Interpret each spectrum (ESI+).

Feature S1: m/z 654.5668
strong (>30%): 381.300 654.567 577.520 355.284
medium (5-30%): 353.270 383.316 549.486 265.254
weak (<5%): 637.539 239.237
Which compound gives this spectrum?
C39H76NO6+; most likely C39H72O6 as [M+NH4]+. No structure assigned. Likely class: Glycerolipids. (p = 0.95). Retention time: 505 s.
Peak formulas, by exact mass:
- 265.254: C18H33O+
- 353.270: C21H37O4+
- 355.284: C21H39O4+
- 381.300: C23H41O4+
- 383.316: C23H43O4+
- 549.486: C35H65O4+
- 577.520: C37H69O4+
- 654.567: C39H76NO6+ precursor

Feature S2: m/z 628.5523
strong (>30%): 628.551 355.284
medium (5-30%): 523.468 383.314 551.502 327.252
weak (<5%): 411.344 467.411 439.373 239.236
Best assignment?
Level 3: TG 34:0 | C37H70O6 | [M+NH4]+. Retention time: 501 s.
Peak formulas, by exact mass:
- 327.252: C19H35O4+
- 355.284: C21H39O4+
- 383.314: C23H43O4+
- 467.411: C29H55O4+
- 551.502: C35H67O4+
- 628.551: C37H74NO6+ precursor

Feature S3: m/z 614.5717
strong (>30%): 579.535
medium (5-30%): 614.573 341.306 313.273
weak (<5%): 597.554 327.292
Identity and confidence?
Best ion formula, uncertain: C37H76NO5+. Retention time: 506 s.
Peak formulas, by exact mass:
- 313.273: C19H37O3+
- 341.306: C21H41O3+
- 579.535: C37H71O4+
- 614.573: C37H76NO5+ precursor

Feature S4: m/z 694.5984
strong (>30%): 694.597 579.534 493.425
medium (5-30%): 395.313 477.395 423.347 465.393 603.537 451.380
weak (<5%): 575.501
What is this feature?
triacylglycerol; TG 39:2; C42H76O6; [M+NH4]+. Retention time: 523 s.
Peak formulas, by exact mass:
- 395.313: C24H43O4+
- 423.347: C26H47O4+
- 451.380: C28H51O4+
- 465.393: C29H53O4+
- 477.395: C30H53O4+
- 493.425: C31H57O4+
- 575.501: C37H67O4+
- 579.534: C37H71O4+
- 694.597: C42H80NO6+ precursor

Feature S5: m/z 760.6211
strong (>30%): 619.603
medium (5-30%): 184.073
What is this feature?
Composition C43H87NO7P+; not identified further. Likely class: Glycerophospholipids. (p = 0.96). Retention time: 507 s.
Peak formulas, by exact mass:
- 184.073: C5H15NO4P+
- 619.603: C41H79O3+

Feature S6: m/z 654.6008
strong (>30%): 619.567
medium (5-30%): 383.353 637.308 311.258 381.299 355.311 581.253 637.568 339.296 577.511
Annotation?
Head-group and chain ions give diacylglycerol: DG 16:1_21:0, C40H76O5, [M+NH4]+. Retention time: 525 s.
Peak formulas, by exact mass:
- 311.258: C19H35O3+
- 383.353: C24H47O3+
- 619.567: C40H75O4+

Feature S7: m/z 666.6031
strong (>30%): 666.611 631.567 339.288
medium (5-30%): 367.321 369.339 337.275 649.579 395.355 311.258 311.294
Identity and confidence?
DG 38:2, C41H76O5, [M+NH4]+; diacylglycerol by its class-specific fragments. Retention time: 512 s.
Peak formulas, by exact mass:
- 311.258: C19H35O3+
- 311.294: C20H39O2+
- 337.275: C21H37O3+
- 339.288: C21H39O3+
- 367.321: C23H43O3+
- 631.567: C41H75O4+
- 649.579: C41H77O5+
- 666.611: C41H80NO5+ precursor

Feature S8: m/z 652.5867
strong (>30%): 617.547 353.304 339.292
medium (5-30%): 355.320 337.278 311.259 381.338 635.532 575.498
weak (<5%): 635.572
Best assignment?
Composition C40H78NO5+; not identified further. Likely class: Glycerolipids. (p = 1.00). Retention time: 499 s.
Peak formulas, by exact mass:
- 311.259: C19H35O3+
- 337.278: C24H35N+•
- 339.292: C24H37N+•
- 353.304: C22H41O3+
- 355.320: C22H43O3+
- 381.338: C24H45O3+
- 617.547: C40H73O4+

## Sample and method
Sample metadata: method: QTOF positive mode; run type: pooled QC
Title: Metabolomics Workbench ST000722 - GNPS - Metabolomics of Diapause in Aedes albopictus
Keywords: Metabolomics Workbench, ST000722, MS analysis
